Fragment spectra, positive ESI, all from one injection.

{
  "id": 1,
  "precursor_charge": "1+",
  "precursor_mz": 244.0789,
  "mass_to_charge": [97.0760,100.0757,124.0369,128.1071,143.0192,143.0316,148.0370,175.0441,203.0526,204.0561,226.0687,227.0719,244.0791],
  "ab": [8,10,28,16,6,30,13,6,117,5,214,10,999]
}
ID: Ion C8H15NNaO6+, likely [M+Na]+ of C8H15NO6; structure open. Class: Organooxygen compounds. (p = 0.99). Eluted at 17 s.
Peaks: m/z 100.0757 C5H10NO+; m/z 124.0369 C4H7NNaO2+; m/z 143.0316 C4H8NaO4+; m/z 203.0526 C6H12NaO6+ (loss of C2H3N); m/z 226.0687 C8H13NNaO5+ (loss of H2O); m/z 244.0791 C8H15NNaO6+ precursor
Candidates for C8H15NO6 [M+Na]+, with the chance of each: N-Acetyl-D-Mannosamine, CC(=O)NC(C=O)C(O)C(O)C(O)CO, p=20%; N#CCC(O)C(O)C(O)C(O)C(O)CO (in silico), p=9%; N-acetylglucosamine, CC(=O)NC1C(O)OC(CO)C(O)C1O, p=7%; not listed, p=64%

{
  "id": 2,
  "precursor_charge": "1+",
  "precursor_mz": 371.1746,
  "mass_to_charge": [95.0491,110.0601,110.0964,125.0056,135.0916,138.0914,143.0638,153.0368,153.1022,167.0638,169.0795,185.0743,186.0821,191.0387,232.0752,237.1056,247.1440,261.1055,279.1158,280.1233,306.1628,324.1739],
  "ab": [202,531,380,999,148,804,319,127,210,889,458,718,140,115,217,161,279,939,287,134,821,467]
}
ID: Ion C16H27N4O4S+, likely [M+H]+ of C16H26N4O4S; structure open. Class: Organonitrogen compounds. (p = 0.93). Eluted at 18 s.
Peaks: m/z 95.0491 C6H7O+; m/z 110.0601 C6H8NO+; m/z 110.0964 C7H12N+; m/z 125.0056 C6H5OS+; m/z 135.0916 C8H11N2+; m/z 138.0914 C8H12NO+; m/z 143.0638 C6H11N2S+; m/z 153.0368 C8H9OS+; m/z 153.1022 C8H13N2O+; m/z 167.0638 C8H11N2S+; m/z 169.0795 C8H13N2S+; m/z 185.0743 C8H13N2OS+; m/z 191.0387 C8H7N4S+; m/z 232.0752 C8H14N3O3S+; m/z 237.1056 C12H17N2OS+; m/z 247.1440 C14H19N2O2+; m/z 261.1055 C14H17N2OS+; m/z 279.1158 C14H19N2O2S+ (loss of C2H8N2O2); m/z 280.1233 C14H20N2O2S+•

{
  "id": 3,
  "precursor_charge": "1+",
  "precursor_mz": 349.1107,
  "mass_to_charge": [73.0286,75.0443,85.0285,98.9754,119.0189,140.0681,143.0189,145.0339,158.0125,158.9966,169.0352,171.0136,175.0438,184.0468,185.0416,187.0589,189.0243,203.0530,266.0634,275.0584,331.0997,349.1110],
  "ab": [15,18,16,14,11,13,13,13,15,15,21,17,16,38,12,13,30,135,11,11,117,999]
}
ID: Ion C12H22NaO10+, likely [M+Na]+ of C12H22O10; structure open. (p = 0.95). Eluted at 19 s.
Peaks: m/z 73.0286 C3H5O2+; m/z 75.0443 C3H7O2+; m/z 85.0285 C4H5O2+; m/z 143.0189 C2H7O7+; m/z 171.0136 C3H7O8+; m/z 185.0416 C6H10NaO5+; m/z 189.0243 C3H9O9+; m/z 203.0530 C6H12NaO6+; m/z 331.0997 C12H20NaO9+ (loss of H2O); m/z 349.1110 C12H22NaO10+ precursor

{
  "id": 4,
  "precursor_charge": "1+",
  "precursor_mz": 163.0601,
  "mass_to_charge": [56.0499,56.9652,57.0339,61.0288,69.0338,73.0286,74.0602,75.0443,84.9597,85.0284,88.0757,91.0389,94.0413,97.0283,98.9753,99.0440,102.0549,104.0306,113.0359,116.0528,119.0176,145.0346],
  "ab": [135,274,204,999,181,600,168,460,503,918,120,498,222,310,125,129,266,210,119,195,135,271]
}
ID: The ion is C6H11O5+. (p = 1.00). Eluted at 23 s.
Peaks: m/z 57.0339 C3H5O+; m/z 61.0288 C2H5O2+; m/z 69.0338 C4H5O+ (loss of C2H6O4); m/z 73.0286 C3H5O2+ (loss of C3H6O3); m/z 75.0443 C3H7O2+ (loss of C3H4O3); m/z 85.0284 C4H5O2+ (loss of C2H6O3); m/z 91.0389 C3H7O3+ (loss of C3H4O2); m/z 97.0283 C5H5O2+ (loss of CH6O3); m/z 99.0440 C5H7O2+ (loss of CH2O2 + H2O)

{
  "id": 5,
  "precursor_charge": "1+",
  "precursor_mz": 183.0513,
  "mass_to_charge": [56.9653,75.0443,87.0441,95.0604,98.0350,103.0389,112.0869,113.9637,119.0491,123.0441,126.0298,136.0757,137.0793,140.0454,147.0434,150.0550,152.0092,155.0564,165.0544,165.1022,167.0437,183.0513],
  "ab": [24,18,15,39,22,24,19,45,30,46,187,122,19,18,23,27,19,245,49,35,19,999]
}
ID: Ion C6H7N4O3+, likely [M+H]+ of C6H6N4O3; structure open. (p = 0.96). Eluted at 25 s.
Peaks: m/z 87.0441 C4H7O2+ (loss of C2N4O); m/z 95.0604 C5H7N2+ (loss of CN2O3); m/z 98.0350 C3H4N3O+ (loss of C3H3NO2); m/z 126.0298 C4H4N3O2+ (loss of C2H3NO); m/z 140.0454 C5H6N3O2+ (loss of HNCO); m/z 155.0564 C5H7N4O2+ (loss of CO); m/z 183.0513 C6H7N4O3+ precursor
Candidates for C6H6N4O3 [M+H]+, with the chance of each: 1-methyluric acid, Cn1c(=O)[nH]c2[nH]c(=O)[nH]c2c1=O, p=26%; CN1C(=O)NC(=N)C(=NC=O)C1=O, p=4%; not listed, p=70%

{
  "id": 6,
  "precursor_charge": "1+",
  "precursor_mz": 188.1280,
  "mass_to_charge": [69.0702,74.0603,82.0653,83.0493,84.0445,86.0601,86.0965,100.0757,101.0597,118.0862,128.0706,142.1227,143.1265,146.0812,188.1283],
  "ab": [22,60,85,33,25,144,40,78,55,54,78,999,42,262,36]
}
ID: Level 3: related to the [M+H]+ ion of N-Methylisoleucine, CCC(C)C(NC)C(=O)O, with +C2H2O (+42.0106 Da). 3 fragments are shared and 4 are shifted. Formula C9H17NO3, [M+H]+. The link is tentative. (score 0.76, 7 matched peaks). Eluted at 27 s.
Peaks: m/z 69.0702 C5H9+; m/z 82.0653 C5H8N+; m/z 83.0493 C5H7O+; m/z 86.0601 C4H8NO+; m/z 100.0757 C5H10NO+ (loss of C4H8O2); m/z 142.1227 C8H16NO+ (loss of CH2O2); m/z 188.1283 C9H18NO3+ precursor

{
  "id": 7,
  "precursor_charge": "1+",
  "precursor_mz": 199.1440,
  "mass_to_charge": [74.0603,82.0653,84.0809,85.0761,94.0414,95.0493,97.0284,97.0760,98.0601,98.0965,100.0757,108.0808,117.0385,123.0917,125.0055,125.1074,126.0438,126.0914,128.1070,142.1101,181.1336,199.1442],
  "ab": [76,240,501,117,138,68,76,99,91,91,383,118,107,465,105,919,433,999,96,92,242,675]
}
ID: The ion is C10H19N2O2+. (p = 0.99). Eluted at 29 s.
Peaks: m/z 74.0603 C3H8NO+; m/z 82.0653 C5H8N+; m/z 84.0809 C5H10N+; m/z 85.0761 C4H9N2+; m/z 94.0414 C6H6O+•; m/z 95.0493 C6H7O+; m/z 97.0284 C5H5O2+; m/z 97.0760 C5H9N2+; m/z 98.0601 C5H8NO+; m/z 98.0965 C6H12N+; m/z 100.0757 C5H10NO+ (loss of C5H9NO); m/z 108.0808 C7H10N+ (loss of C3H9NO2); m/z 123.0917 C7H11N2+ (loss of C3H8O2); m/z 125.1074 C7H13N2+ (loss of C3H6O2); m/z 126.0914 C7H12NO+ (loss of C3H7NO); m/z 128.1070 C7H14NO+ (loss of C3H5NO); m/z 181.1336 C10H17N2O+ (loss of H2O); m/z 199.1442 C10H19N2O2+ precursor

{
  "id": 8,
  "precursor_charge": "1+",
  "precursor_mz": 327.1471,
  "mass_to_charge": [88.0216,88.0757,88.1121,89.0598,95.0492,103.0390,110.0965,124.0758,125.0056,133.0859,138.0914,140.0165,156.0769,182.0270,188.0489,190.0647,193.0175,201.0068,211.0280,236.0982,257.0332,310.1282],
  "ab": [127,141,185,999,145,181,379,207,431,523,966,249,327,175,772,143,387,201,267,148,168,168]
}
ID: Ion C14H23N4O3S+, likely [M+H]+ of C14H22N4O3S; structure open. Class: Organonitrogen compounds. (p = 0.91). Eluted at 34 s.
Peaks: m/z 88.0216 C3H6NS+; m/z 88.0757 C4H10NO+; m/z 88.1121 C5H14N+; m/z 95.0492 C6H7O+; m/z 103.0390 C4H7O3+; m/z 110.0965 C7H12N+; m/z 124.0758 C7H10NO+; m/z 125.0056 C6H5OS+; m/z 138.0914 C8H12NO+; m/z 140.0165 C6H6NOS+; m/z 156.0769 C6H10N3O2+; m/z 182.0270 C8H8NO2S+; m/z 188.0489 C6H10N3O2S+; m/z 190.0647 C6H12N3O2S+; m/z 201.0068 C5H5N4O3S+; m/z 211.0280 C7H7N4O2S+; m/z 236.0982 C12H16N2OS+•

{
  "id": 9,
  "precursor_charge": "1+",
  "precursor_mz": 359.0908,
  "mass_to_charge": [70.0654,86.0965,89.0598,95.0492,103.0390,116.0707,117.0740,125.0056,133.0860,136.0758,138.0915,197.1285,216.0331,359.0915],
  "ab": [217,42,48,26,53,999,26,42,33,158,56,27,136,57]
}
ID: Ion C14H19N2O7S+, likely [M+H]+ of C14H18N2O7S; structure open. (p = 0.97). Eluted at 35 s.
Peaks: m/z 70.0654 C4H8N+; m/z 86.0965 C5H12N+; m/z 89.0598 C4H9O2+; m/z 103.0390 C4H7O3+; m/z 116.0707 C5H10NO2+; m/z 125.0056 C6H5OS+; m/z 136.0758 C8H10NO+; m/z 138.0915 C8H12NO+; m/z 216.0331 C8H10NO4S+; m/z 359.0915 C14H19N2O7S+ precursor
Candidates for C14H18N2O7S [M+H]+, with the chance of each: NC(Cc1ccc(OS(=O)(=O)O)cc1)C(=O)N1CCCC1C(=O)O (in silico), p=21%; not listed, p=79%

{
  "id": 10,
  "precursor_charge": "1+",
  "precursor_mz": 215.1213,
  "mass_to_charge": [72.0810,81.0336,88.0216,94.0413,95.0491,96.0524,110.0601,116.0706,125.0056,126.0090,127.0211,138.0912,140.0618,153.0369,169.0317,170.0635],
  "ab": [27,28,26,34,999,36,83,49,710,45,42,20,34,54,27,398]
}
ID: Ion C10H19N2OS+, likely [M+H]+ of C10H18N2OS; structure open. (p = 1.00). Eluted at 36 s.
Peaks: m/z 95.0491 C6H7O+; m/z 110.0601 C6H8NO+; m/z 127.0211 C6H7OS+ (loss of C4H12N2); m/z 170.0635 C8H12NOS+ (loss of C2H7N)
Candidates for C10H18N2OS [M+H]+, with the chance of each: CN(C)Cc1ccc(CSCCN)o1, p=46%; not listed, p=54%

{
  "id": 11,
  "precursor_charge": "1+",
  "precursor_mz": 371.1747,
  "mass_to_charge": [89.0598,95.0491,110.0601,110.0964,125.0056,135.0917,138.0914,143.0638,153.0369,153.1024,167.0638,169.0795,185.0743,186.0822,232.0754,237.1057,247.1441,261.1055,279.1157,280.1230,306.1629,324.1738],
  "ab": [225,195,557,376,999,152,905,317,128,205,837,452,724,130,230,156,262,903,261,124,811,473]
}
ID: Ion C16H27N4O4S+, likely [M+H]+ of C16H26N4O4S; structure open. Class: Organonitrogen compounds. (p = 0.93). Eluted at 49 s.
Peaks: m/z 95.0491 C6H7O+; m/z 110.0601 C6H8NO+; m/z 110.0964 C7H12N+; m/z 125.0056 C6H5OS+; m/z 135.0917 C8H11N2+; m/z 138.0914 C8H12NO+; m/z 143.0638 C6H11N2S+; m/z 153.0369 C8H9OS+; m/z 153.1024 C8H13N2O+; m/z 167.0638 C8H11N2S+; m/z 169.0795 C8H13N2S+; m/z 185.0743 C8H13N2OS+; m/z 232.0754 C8H14N3O3S+; m/z 237.1057 C12H17N2OS+; m/z 247.1441 C14H19N2O2+; m/z 261.1055 C14H17N2OS+; m/z 279.1157 C14H19N2O2S+ (loss of C2H8N2O2); m/z 280.1230 C14H20N2O2S+•

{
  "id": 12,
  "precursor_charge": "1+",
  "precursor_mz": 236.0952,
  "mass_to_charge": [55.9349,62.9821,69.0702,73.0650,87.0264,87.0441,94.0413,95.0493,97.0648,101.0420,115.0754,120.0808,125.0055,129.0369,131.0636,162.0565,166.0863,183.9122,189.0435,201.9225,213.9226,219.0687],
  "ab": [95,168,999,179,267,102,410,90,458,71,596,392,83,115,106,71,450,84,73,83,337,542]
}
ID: Ion C9H18NO4S+, likely [M+H]+ of C9H17NO4S; structure open. (p = 0.95). Eluted at 62 s.
Peaks: m/z 69.0702 C5H9+; m/z 73.0650 C4H9O+; m/z 87.0264 C4H7S+; m/z 87.0441 C4H7O2+; m/z 94.0413 C6H6O+•; m/z 95.0493 C6H7O+; m/z 97.0648 C6H9O+; m/z 101.0420 C5H9S+; m/z 115.0754 C6H11O2+; m/z 120.0808 C8H10N+; m/z 125.0055 C6H5OS+; m/z 129.0369 C6H9OS+; m/z 166.0863 C9H12NO2+ (loss of H6O2S); m/z 219.0687 C9H15O4S+ (loss of NH3)
Candidates for C9H17NO4S [M+H]+, with the chance of each: 6-(2-amino-2-carboxyethyl)sulfanylhexanoic acid, NC(CSCCCCCC(=O)O)C(=O)O, p=41%; CCCC(CC(=O)O)SCC(N)C(=O)O (in silico), p=3%; not listed, p=56%

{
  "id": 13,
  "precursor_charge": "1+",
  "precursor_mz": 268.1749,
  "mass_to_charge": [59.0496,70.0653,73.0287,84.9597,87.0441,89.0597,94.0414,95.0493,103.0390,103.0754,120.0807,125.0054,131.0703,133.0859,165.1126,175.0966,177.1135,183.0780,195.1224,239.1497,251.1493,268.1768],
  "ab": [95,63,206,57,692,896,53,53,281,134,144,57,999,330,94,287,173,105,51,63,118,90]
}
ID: The ion is C11H26NO6+. (p = 0.98). Eluted at 127 s.
Peaks: m/z 59.0496 C3H7O+; m/z 73.0287 C3H5O2+; m/z 87.0441 C4H7O2+; m/z 89.0597 C4H9O2+; m/z 95.0493 C6H7O+; m/z 103.0390 C4H7O3+; m/z 103.0754 C5H11O2+; m/z 131.0703 C6H11O3+; m/z 165.1126 C7H17O4+; m/z 175.0966 C8H15O4+ (loss of C3H11NO2); m/z 195.1224 C8H19O5+ (loss of C3H7NO); m/z 239.1497 C10H23O6+ (loss of CH3N); m/z 251.1493 C11H23O6+ (loss of NH3); m/z 268.1768 C11H26NO6+ precursor

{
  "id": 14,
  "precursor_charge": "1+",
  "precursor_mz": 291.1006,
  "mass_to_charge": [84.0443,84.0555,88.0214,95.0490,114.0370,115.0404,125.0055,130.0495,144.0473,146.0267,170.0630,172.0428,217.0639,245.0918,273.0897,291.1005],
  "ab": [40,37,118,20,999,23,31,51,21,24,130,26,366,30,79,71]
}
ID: Ion C11H19N2O5S+, likely [M+H]+ of C11H18N2O5S; structure open. (p = 0.94). Eluted at 128 s.
Peaks: m/z 88.0214 C3H6NS+; m/z 114.0370 C5H8NS+; m/z 130.0495 C5H8NO3+; m/z 170.0630 C8H12NOS+; m/z 217.0639 C8H13N2O3S+ (loss of C3H6O2); m/z 273.0897 C11H17N2O4S+ (loss of H2O); m/z 291.1005 C11H19N2O5S+ precursor

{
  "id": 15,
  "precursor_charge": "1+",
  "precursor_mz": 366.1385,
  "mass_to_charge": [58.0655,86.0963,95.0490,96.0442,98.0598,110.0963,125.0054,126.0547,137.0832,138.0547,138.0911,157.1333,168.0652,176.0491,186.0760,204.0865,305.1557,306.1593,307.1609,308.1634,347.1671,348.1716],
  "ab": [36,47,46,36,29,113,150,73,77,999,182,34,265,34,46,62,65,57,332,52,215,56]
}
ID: Ion C14H24NO10+, likely [M+H]+ of C14H23NO10; structure open. Class: Organooxygen compounds. (p = 0.90). Eluted at 133 s.
Peaks: m/z 86.0963 C5H12N+; m/z 95.0490 C6H7O+; m/z 110.0963 C7H12N+; m/z 126.0547 C6H8NO2+; m/z 138.0547 C7H8NO2+; m/z 138.0911 C8H12NO+; m/z 168.0652 C8H10NO3+; m/z 186.0760 C8H12NO4+; m/z 204.0865 C8H14NO5+
Candidates for C14H25NO11 [M+H-H2O]+, with the chance of each: Gal.beta.1-4GlcNAc, CC(=O)NC1C(O)OC(CO)C(OC2OC(CO)C(O)C(O)C2O)C1O, p=12%; Glycan Lacto-N-biose, CC(=O)NC1C(O)OC(CO)C(O)C1OC1OC(CO)C(O)C(O)C1O, p=6%; beta-GlcpNAc-(1->6)-Galp, CC(=O)NC1C(OCC2OC(O)C(O)C(O)C2O)OC(CO)C(O)C1O, p=5%; beta-Galf-(1->4)-GlcpNAc, CC(=O)NC1C(O)OC(CO)C(OC2OC(C(O)CO)C(O)C2O)C1O, p=3%; not listed, p=74%

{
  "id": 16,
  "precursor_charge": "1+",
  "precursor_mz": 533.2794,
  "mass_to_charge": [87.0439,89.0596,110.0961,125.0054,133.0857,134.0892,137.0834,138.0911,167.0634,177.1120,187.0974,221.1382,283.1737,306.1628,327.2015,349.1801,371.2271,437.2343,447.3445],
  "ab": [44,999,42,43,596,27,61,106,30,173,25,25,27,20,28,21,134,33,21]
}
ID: Ion C22H45O14+, likely [M+H]+ of C22H44O14; structure open. Class: Organooxygen compounds. (p = 0.92). Eluted at 137 s.
Peaks: m/z 87.0439 C4H7O2+; m/z 89.0596 C4H9O2+; m/z 177.1120 C8H17O4+; m/z 371.2271 C16H35O9+
Candidates for C22H44O14 [M+H]+, with the chance of each: OCCOCCOCCOCCOCCOCCOCCOCCOC1OC(CO)C(O)C(O)C1O (in silico), p=19%; not listed, p=81%

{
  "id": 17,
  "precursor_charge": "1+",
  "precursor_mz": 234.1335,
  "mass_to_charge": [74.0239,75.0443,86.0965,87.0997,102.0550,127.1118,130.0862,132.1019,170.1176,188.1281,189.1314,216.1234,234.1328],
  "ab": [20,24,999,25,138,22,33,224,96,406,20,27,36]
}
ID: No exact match. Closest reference: 3-hydroxypentanoyl leucine, CCC(O)CC(=O)NC(CC(C)C)C(=O)O ([M+H]+ 232.1543), shifted by +1.9793 (+O -CH2). 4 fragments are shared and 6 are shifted. That gives C10H19NO5 ([M+H]+). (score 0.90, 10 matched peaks). Eluted at 145 s.
Peaks: m/z 74.0239 C2H4NO2+; m/z 86.0965 C5H12N+; m/z 102.0550 C4H8NO2+; m/z 130.0862 C6H12NO2+; m/z 132.1019 C6H14NO2+; m/z 170.1176 C9H16NO2+ (loss of CH2O2 + H2O); m/z 188.1281 C9H18NO3+ (loss of CH2O2); m/z 216.1234 C10H18NO4+ (loss of H2O); m/z 234.1328 C10H20NO5+ precursor

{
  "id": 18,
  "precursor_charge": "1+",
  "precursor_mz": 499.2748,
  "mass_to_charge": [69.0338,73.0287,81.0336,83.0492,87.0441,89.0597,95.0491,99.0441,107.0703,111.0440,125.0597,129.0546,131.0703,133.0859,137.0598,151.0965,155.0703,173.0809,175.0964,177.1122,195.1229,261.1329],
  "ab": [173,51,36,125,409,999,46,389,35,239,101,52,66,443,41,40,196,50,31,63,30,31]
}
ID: The ion is C22H43O12+. (p = 0.99). Eluted at 161 s.
Peaks: m/z 69.0338 C4H5O+; m/z 73.0287 C3H5O2+; m/z 83.0492 C5H7O+; m/z 87.0441 C4H7O2+; m/z 89.0597 C4H9O2+; m/z 95.0491 C6H7O+; m/z 99.0441 C5H7O2+; m/z 111.0440 C6H7O2+; m/z 125.0597 C7H9O2+; m/z 129.0546 C6H9O3+; m/z 131.0703 C6H11O3+; m/z 137.0598 C8H9O2+; m/z 155.0703 C8H11O3+; m/z 173.0809 C8H13O4+; m/z 177.1122 C8H17O4+

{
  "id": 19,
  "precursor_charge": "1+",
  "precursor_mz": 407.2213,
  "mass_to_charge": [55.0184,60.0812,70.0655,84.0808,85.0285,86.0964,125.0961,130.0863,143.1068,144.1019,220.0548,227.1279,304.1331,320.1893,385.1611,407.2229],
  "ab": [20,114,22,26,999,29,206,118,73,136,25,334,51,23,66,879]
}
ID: Ion C18H35N2O6S+, likely [M+H]+ of C18H34N2O6S; structure open. (p = 0.91). Eluted at 164 s.
Peaks: m/z 60.0812 C3H10N+; m/z 85.0285 C4H5O2+; m/z 125.0961 C8H13O+; m/z 130.0863 C6H12NO2+; m/z 143.1068 C8H15O2+; m/z 144.1019 C7H14NO2+; m/z 227.1279 C12H19O4+; m/z 407.2229 C18H35N2O6S+ precursor
Candidates for C18H34N2O6S [M+H]+, with the chance of each: CCCCCC(CC(=O)OC(CC(=O)[O-])C[N+](C)(C)C)SCC(N)C(=O)O (in silico), p=19%; not listed, p=81%

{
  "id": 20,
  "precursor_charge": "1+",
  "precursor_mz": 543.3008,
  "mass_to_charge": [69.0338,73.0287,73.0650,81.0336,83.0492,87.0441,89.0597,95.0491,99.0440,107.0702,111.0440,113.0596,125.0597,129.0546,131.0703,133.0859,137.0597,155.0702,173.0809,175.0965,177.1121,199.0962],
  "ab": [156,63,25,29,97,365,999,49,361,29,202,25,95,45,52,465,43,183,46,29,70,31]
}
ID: The ion is C24H47O13+. (p = 0.97). Eluted at 167 s.
Peaks: m/z 69.0338 C4H5O+; m/z 73.0287 C3H5O2+; m/z 83.0492 C5H7O+; m/z 87.0441 C4H7O2+; m/z 89.0597 C4H9O2+; m/z 95.0491 C6H7O+; m/z 99.0440 C5H7O2+; m/z 111.0440 C6H7O2+; m/z 125.0597 C7H9O2+; m/z 129.0546 C6H9O3+; m/z 131.0703 C6H11O3+; m/z 137.0597 C8H9O2+; m/z 155.0702 C8H11O3+; m/z 173.0809 C8H13O4+; m/z 177.1121 C8H17O4+

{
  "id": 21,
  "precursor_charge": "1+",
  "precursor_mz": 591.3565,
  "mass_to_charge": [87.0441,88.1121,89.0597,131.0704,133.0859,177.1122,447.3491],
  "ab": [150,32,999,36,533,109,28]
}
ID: [M+H]+ of HO-PEG13-OH (C26H54O14); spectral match. OCCOCCOCCOCCOCCOCCOCCOCCOCCOCCOCCOCCOCCO. Eluted at 172 s.
Peaks: m/z 87.0441 C4H7O2+; m/z 89.0597 C4H9O2+ (piece *CCOCCO); m/z 131.0704 C6H11O3+; m/z 177.1122 C8H17O4+ (piece *CCOCCOCCOCCO)

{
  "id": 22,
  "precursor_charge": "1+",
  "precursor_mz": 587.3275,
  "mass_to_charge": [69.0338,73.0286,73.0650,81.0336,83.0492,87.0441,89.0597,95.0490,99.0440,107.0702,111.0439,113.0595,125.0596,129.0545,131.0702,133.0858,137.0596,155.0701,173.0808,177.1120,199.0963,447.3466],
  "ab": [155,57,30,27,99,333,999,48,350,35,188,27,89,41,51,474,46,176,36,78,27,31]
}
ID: Ion C26H51O14+, likely [M+H]+ of C26H50O14; structure open. (p = 0.90). Eluted at 173 s.
Peaks: m/z 69.0338 C4H5O+; m/z 73.0286 C3H5O2+; m/z 83.0492 C5H7O+; m/z 87.0441 C4H7O2+; m/z 89.0597 C4H9O2+; m/z 95.0490 C6H7O+; m/z 99.0440 C5H7O2+; m/z 111.0439 C6H7O2+; m/z 125.0596 C7H9O2+; m/z 129.0545 C6H9O3+; m/z 131.0702 C6H11O3+; m/z 137.0596 C8H9O2+; m/z 155.0701 C8H11O3+; m/z 177.1120 C8H17O4+
Candidates for C26H50O14 [M+H]+, with the chance of each: OCCOCCOCCOCCOCCOC1COC2C(OCCOCCOCCOCCOCCO)COC12 (in silico), p=9%; O=C(CCCCC(=O)OCCOCCOCCOCCOCCO)OCCOCCOCCOCCOCCO (in silico), p=4%; not listed, p=87%

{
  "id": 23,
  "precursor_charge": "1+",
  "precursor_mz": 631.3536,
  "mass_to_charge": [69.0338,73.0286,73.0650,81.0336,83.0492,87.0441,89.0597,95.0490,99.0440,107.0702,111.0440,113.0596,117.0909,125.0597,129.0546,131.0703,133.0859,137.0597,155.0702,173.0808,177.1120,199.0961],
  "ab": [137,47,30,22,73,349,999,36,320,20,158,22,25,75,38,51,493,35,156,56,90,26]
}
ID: The ion is C28H55O15+. (p = 0.93). Eluted at 180 s.
Peaks: m/z 69.0338 C4H5O+; m/z 73.0286 C3H5O2+; m/z 83.0492 C5H7O+; m/z 87.0441 C4H7O2+; m/z 89.0597 C4H9O2+; m/z 99.0440 C5H7O2+; m/z 111.0440 C6H7O2+; m/z 125.0597 C7H9O2+; m/z 131.0703 C6H11O3+; m/z 155.0702 C8H11O3+; m/z 173.0808 C8H13O4+; m/z 177.1120 C8H17O4+

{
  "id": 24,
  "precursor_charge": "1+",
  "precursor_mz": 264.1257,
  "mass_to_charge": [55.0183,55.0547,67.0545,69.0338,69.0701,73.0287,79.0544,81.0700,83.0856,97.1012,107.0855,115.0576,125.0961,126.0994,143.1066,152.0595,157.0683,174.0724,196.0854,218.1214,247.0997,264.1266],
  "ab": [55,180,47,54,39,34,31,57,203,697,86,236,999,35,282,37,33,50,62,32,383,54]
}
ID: The ion is C11H22NO4S+. Class: Carboxylic acids and derivatives. (p = 1.00). Eluted at 181 s.
Peaks: m/z 55.0183 C3H3O+; m/z 55.0547 C4H7+; m/z 67.0545 C5H7+; m/z 69.0338 C4H5O+; m/z 81.0700 C6H9+; m/z 83.0856 C6H11+; m/z 97.1012 C7H13+; m/z 107.0855 C8H11+; m/z 115.0576 C6H11S+; m/z 125.0961 C8H13O+; m/z 143.1066 C8H15O2+; m/z 247.0997 C11H19O4S+ (loss of NH3); m/z 264.1266 C11H22NO4S+ precursor

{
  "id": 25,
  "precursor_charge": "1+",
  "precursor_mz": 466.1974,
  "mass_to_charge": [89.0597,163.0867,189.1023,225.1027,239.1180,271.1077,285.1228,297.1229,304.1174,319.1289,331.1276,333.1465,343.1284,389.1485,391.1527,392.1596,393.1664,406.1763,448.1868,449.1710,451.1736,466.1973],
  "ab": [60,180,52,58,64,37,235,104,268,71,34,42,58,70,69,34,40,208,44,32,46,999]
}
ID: Ion C25H28N3O6+, likely [M+H]+ of C25H27N3O6; structure open. (p = 0.96). Eluted at 263 s.
Peaks: m/z 163.0867 C9H11N2O+; m/z 189.1023 C11H13N2O+; m/z 225.1027 C14H13N2O+; m/z 239.1180 C15H15N2O+; m/z 271.1077 C15H15N2O3+; m/z 285.1228 C16H17N2O3+; m/z 297.1229 C17H17N2O3+; m/z 304.1174 C16H18NO5+; m/z 319.1289 C16H19N2O5+; m/z 331.1276 C17H19N2O5+; m/z 333.1465 C20H19N3O2+•; m/z 343.1284 C18H19N2O5+; m/z 389.1485 C23H21N2O4+ (loss of C2H7NO2); m/z 391.1527 C24H23O5+ (loss of CH5N3O); m/z 392.1596 C22H22N3O4+ (loss of C3H6O2); m/z 393.1664 C22H23N3O4+•; m/z 406.1763 C23H24N3O4+ (loss of C2H4O2); m/z 448.1868 C25H26N3O5+ (loss of H2O); m/z 449.1710 C25H25N2O6+ (loss of NH3); m/z 451.1736 C24H25N3O6+•; m/z 466.1973 C25H28N3O6+ precursor
Candidates for C25H27N3O6 [M+H]+, with the chance of each: Uroerythrin, C=CC1=C(C)C(=O)N=C1C=c1[nH]c(=Cc2[nH]c(O)c(C)c2CCC(=O)O)c(CCC(=O)O)c1C, p=29%; C=CC1=C(C)C(=Cc2[nH]c(C=C3NC(=O)C(C)=C3CCC(=O)O)c(CCC(=O)O)c2C)NC1=O, p=25%; not listed, p=46%

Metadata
Organism: Homo sapiens
MS platform: Q Exactive
Study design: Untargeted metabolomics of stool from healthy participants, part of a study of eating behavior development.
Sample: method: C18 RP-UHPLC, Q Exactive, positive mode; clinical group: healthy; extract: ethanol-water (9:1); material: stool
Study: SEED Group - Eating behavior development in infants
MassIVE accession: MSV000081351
